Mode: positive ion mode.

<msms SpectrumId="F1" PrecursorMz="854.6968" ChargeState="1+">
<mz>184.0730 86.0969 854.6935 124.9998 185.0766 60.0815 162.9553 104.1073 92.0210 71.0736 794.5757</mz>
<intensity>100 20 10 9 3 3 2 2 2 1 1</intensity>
<assignment>"C5H15NO4P+" "C5H12N+" "C50H97NO7P+ precursor" "C2H6O4P+" "" "" "" "" "" "" ""</assignment>
</msms>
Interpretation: ether phosphatidylcholine; PC O-42:3; C50H96NO7P; [M+H]+. tR 987 s.

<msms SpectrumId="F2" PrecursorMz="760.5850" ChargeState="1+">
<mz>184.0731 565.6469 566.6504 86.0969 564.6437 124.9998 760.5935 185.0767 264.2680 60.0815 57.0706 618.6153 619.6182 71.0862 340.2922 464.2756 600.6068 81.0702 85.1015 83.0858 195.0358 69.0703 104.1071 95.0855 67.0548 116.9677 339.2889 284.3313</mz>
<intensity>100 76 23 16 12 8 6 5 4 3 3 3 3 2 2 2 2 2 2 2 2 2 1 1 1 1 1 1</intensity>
<assignment>"C5H15NO4P+" "" "" "C5H12N+" "C39H82N+" "C2H6O4P+" "C42H83NO8P+ precursor" "" "" "" "" "" "" "" "" "" "" "" "" "" "" "" "" "" "" "" "" ""</assignment>
</msms>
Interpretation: Fragments are those of a phosphatidylcholine. Mass fits PC 34:1, C42H82NO8P, as [M+H]+. tR 980 s.

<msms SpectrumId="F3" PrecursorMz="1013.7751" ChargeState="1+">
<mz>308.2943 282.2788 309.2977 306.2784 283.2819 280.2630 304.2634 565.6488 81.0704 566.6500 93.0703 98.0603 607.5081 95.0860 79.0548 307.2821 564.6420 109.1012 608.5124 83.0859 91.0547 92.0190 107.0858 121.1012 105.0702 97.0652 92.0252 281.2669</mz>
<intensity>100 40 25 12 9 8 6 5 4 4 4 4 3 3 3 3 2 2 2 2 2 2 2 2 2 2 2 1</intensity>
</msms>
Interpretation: No confident match or formula. tR 982 s.

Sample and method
Organism or sample type: Homo sapiens
Mass spectrometer: Q-Exactive MS
Study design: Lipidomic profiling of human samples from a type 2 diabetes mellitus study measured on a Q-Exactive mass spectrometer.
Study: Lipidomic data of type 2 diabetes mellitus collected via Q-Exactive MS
Keywords: metabolomics
Accession: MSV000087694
